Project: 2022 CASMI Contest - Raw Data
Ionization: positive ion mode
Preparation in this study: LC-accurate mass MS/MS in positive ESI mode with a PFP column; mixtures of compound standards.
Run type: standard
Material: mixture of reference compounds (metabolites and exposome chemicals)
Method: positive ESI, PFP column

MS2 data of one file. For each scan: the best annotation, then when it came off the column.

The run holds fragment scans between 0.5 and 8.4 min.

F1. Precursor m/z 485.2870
[313.2736,1000] (C19H37O3+)
[57.0700,173] (C4H9+)
[155.0103,169] (C3H8O5P+)
[215.7480,156]
[95.0855,156] (C7H11+)
[71.0854,129] (C5H11+)
[85.1012,112] (C6H13+)
[98.9839,64] (H4O4P+)
[69.0700,61] (C5H9+)
[83.0855,59] (C6H11+)
[109.1009,51] (C8H13+)
[81.0698,38]
[173.0210,36]
[111.1160,35]
[123.1169,35]
[128.8338,34]
[97.1008,33]
[67.0545,32]
[51.0358,31]
[304.2555,30]
[80.0544,29]
[301.3208,28]
[248.8057,28]
F2. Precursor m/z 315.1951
[163.0752,1000] (C10H11O2+)
[123.1168,587] (C9H15+)
[117.0698,548] (C9H9+)
[145.0648,332] (C10H9O+)
[157.1012,323] (C12H13+)
[203.1065,285] (C13H15O2+)
[119.0855,274] (C9H11+)
[95.0856,240] (C7H11+)
[143.0855,240] (C11H11+)
[131.0854,235] (C10H11+)
[135.1167,231] (C10H15+)
[183.1167,227] (C14H15+)
[109.1012,203] (C8H13+)
[81.0699,188] (C6H9+)
[185.0960,185] (C13H13O+)
[253.1948,180] (C19H25+)
[169.1011,165] (C13H13+)
[145.1009,164] (C11H13+)
[177.0909,163] (C11H13O2+)
[197.1323,151] (C15H17+)
[107.0854,151] (C8H11+)
[135.0804,129] (C9H11O+)
[284.1768,129] (C19H24O2+•)
[299.2007,114]
[229.1223,105] (C15H17O2+)
[215.1066,101] (C14H15O2+)
[171.1167,100] (C13H15+)
[133.1012,95] (C10H13+)
F3. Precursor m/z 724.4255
[95.0492,1000] (C6H7O+)
[67.0544,504] (C5H7+)
[173.1324,500] (C13H17+)
[171.1168,491] (C13H15+)
[159.1168,439] (C12H15+)
[107.0856,433] (C8H11+)
[121.1012,324] (C9H13+)
[135.0803,323] (C9H11O+)
[109.1012,319] (C8H13+)
[191.1430,297]
[95.0855,287] (C7H11+)
[175.1117,285] (C12H15O+)
[145.1011,269] (C11H13+)
[177.1273,229] (C12H17O+)
[149.0961,221] (C10H13O+)
[137.0960,216] (C9H13O+)
[161.1323,215] (C12H17+)
[157.1010,207] (C12H13+)
[133.1013,201] (C10H13+)
[119.0855,198] (C9H11+)
[147.1169,194] (C11H15+)
[131.0854,191] (C10H11+)
[201.1273,187]
[97.0648,186] (C6H9O+)
[93.0700,176] (C7H9+)
[189.1276,174] (C13H17O+)
[105.0701,173] (C8H9+)
[163.1118,173]
F4. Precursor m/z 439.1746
[311.0547,1000] (C17H11O6+)
[195.0285,257] (C9H7O5+)
[105.0334,157] (C7H5O+)
[105.0700,122] (C8H9+)
[177.0182,115] (C9H5O4+)
[93.0698,99] (C7H9+)
[119.0851,86] (C9H11+)
[81.0697,72] (C6H9+)
[157.1008,72] (C12H13+)
[91.0543,67] (C7H7+)
[107.0857,65] (C8H11+)
[55.0544,60] (C4H7+)
[109.0280,58] (C6H5O2+)
[79.0540,58] (C6H7+)
[95.0491,57] (C6H7O+)
[145.1008,55] (C11H13+)
[142.0774,54]
[131.0852,52] (C10H11+)
[67.0541,51] (C5H7+)
[137.0229,47] (C7H5O3+)
[135.0438,44] (C8H7O2+)
[143.0852,40] (C11H11+)
[105.0448,40]
[69.0698,39]
[53.0389,39]
[265.0497,39]
[133.1012,37]
[169.1021,35]
F5. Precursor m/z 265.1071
[57.0702,1000] (C4H9+)
[219.0651,981] (C12H11O4+)
[119.0855,412] (C9H11+)
[145.0647,273] (C10H9O+)
[117.0698,230] (C9H9+)
[145.1012,222] (C11H13+)
[218.0573,202] (C12H10O4+•)
[219.1006,200] (C13H15O3+)
[91.0543,192] (C7H7+)
[173.0596,181] (C11H9O2+)
[190.0623,171] (C11H10O3+•)
[191.0339,162] (C10H7O4+)
[205.0497,161] (C11H9O4+)
[105.0700,147] (C8H9+)
[189.0542,135] (C11H9O3+)
[175.0751,116] (C11H11O2+)
[79.0212,112]
[55.0546,111] (C4H7+)
[73.0648,104] (C4H9O+)
[181.0494,103] (C9H9O4+)
[191.0695,93] (C11H11O3+)
[131.0857,83] (C10H11+)
[159.0801,83] (C11H11O+)
[142.9505,80]
[147.0801,74] (C10H11O+)
[115.0543,73] (C9H7+)
[129.0699,73] (C10H9+)
[146.0727,72]
F6. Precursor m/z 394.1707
[105.0700,1000] (C8H9+)
[79.0543,592] (C6H7+)
[179.0702,521] (C10H11O3+)
[91.0542,496] (C7H7+)
[123.0802,478] (C8H11O+)
[93.0700,474] (C7H9+)
[95.0854,461] (C7H11+)
[151.0748,426] (C9H11O2+)
[107.0856,393] (C8H11+)
[67.0544,385] (C5H7+)
[167.0700,320] (C9H11O3+)
[133.0652,306] (C9H9O+)
[149.0600,222] (C9H9O2+)
[111.0806,199] (C7H11O+)
[57.0339,198] (C3H5O+)
[81.0700,168] (C6H9+)
[125.0966,155] (C8H13O+)
[119.0604,151]
[109.0648,101] (C7H9O+)
[81.0334,94] (C5H5O+)
[121.0648,91] (C8H9O+)
[139.0753,83] (C8H11O2+)
[95.0491,78] (C6H7O+)
[85.0285,75] (C4H5O2+)
[221.1574,70]
[161.0604,50] (C10H9O2+)
[69.0338,49] (C4H5O+)
[164.8348,44]
F7. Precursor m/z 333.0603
[289.0707,1000] (C15H13O6+)
[151.0393,293] (C8H7O3+)
[205.0495,221] (C11H9O4+)
[271.0594,153] (C15H11O5+)
[333.0620,131] (C16H13O8+ precursor)
[216.7749,69]
[216.7938,66]
[259.0624,52]
[183.0293,51] (C8H7O5+)
[215.0697,49] (C13H11O3+)
[207.8528,48]
[263.2737,45]
[260.0012,43]
[70.9910,40]
F8. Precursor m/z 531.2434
[149.0961,1000] (C10H13O+)
[103.0390,541] (C4H7O3+)
[127.0389,530] (C6H7O3+)
[85.0285,326] (C4H5O2+)
[95.0856,323] (C7H11+)
[123.0804,228] (C8H11O+)
[189.1271,219] (C13H17O+)
[99.0441,178] (C5H7O2+)
[207.1379,142] (C13H19O2+)
[97.0285,119] (C5H5O2+)
[161.1325,109] (C12H17+)
[109.0286,102] (C6H5O2+)
[145.0494,101] (C6H9O4+)
[107.0855,89] (C8H11+)
[85.0648,89] (C5H9O+)
[119.0855,84] (C9H11+)
[171.1166,72] (C13H15+)
[147.1166,69] (C11H15+)
[67.0543,66] (C5H7+)
[69.0336,64] (C4H5O+)
[165.1277,62] (C11H17O+)
[81.0336,56] (C5H5O+)
[121.1005,53] (C9H13+)
[105.0697,51] (C8H9+)
[137.0962,44] (C9H13O+)
[174.1030,41]
[135.1169,41] (C10H15+)
[109.0652,41] (C7H9O+)
F9. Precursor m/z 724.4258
[467.3150,1000] (C30H43O4+)
[449.3039,342]
[125.0961,160] (C8H13O+)
[123.0803,130] (C8H11O+)
[373.2366,122] (C23H33O4+)
[327.2312,108] (C22H31O2+)
[137.0962,99] (C9H13O+)
[309.2220,89] (C22H29O+)
[325.2142,85]
[149.0957,61] (C10H13O+)
[508.3424,59]
[431.2950,59]
[526.3512,59] (C32H48NO5+)
[544.3642,58] (C32H50NO6+)
[485.3253,53] (C30H45O5+)
[163.1115,44] (C11H15O+)
[173.1330,43] (C13H17+)
[343.2265,40] (C22H31O3+)
[304.2614,33]
[355.2261,32]
[297.2192,30]
[171.1169,27]
[123.8463,26]
[95.0849,26]
[146.0290,25]
[82.9203,25]
[177.1268,25]
F10. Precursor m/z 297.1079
[164.0341,1000] (C8H6NO3+)
[136.0393,939] (C7H6NO2+)
[251.1025,258] (C12H15N2O4+)
[116.0706,188] (C5H10NO2+)
[134.0811,176] (C5H12NO3+)
[154.0498,52] (C7H8NO3+)
[182.0447,42] (C8H8NO4+)
[56.0497,30]
[237.0865,27] (C11H13N2O4+)
[74.0600,27] (C3H8NO+)
[209.0920,25]
[146.0234,23]
[88.0757,20]
[60.0446,18]
[102.0550,18] (C4H8NO2+)
[219.0762,16]
[279.0966,16] (C13H15N2O5+)
[84.0444,14]
[191.0820,13] (C10H11N2O2+)
[164.0670,11]
[136.0641,10]

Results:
F1 (485.2870): Lipid LPG 16:0 (C22H45O9P, [M+H]+); chains and positions are not fixed. tR 8.3 min.
F2 (315.1951): The ion is C20H27O3+. Likely class: Prenol lipids. tR 5.5 min.
F3 (724.4255): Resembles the [M+NH4]+ spectrum of Cucurbitacin B 2-O-beta-D-glucoside (CC(=O)OC(C)(C)C=CC(=O)C(C)(O)C1C(O)CC2(C)C3CC=C4C(CC(OC5OC(CO)C(O)C(O)C5O)C(=O)C4(C)C)C3(C)C(=O)CC12C, m/z 738.4059); the precursor differs by +H2 -O. So [M+NH4]+ of C38H58O12. Treat the relationship as a lead only. tR 5.5 min.
F4 (439.1746): Likely formula C25H26O7 ([M+H]+, ion C25H27O7+). Likely class: Isoflavonoids. tR 5.7 min.
F5 (265.1071): The ion is C14H17O5+. tR 1.8 min.
F6 (394.1707): Likely formula C16H24O10 ([M+NH4]+, ion C16H28NO10+). tR 0.5 min.
F7 (333.0603): The ion is C16H13O8+. tR 4.8 min.
F8 (531.2434): The ion is C25H39O12+. tR 2.0 min.
F9 (724.4258): Likely formula C38H58O12 ([M+NH4]+, ion C38H62NO12+). Likely class: Steroids and steroid derivatives. tR 3.6 min.
F10 (297.1079): Formula C13H16N2O6, ion [M+H]+. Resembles methyl 2-[(3-formamido-2-hydroxybenzoyl)amino]-3-hydroxybutanoate (COC(=O)C(NC(=O)c1cccc(NC=O)c1O)C(C)O) but not peak for peak; possibly an isomer. Class: Benzene and substituted derivatives. tR 2.0 min.
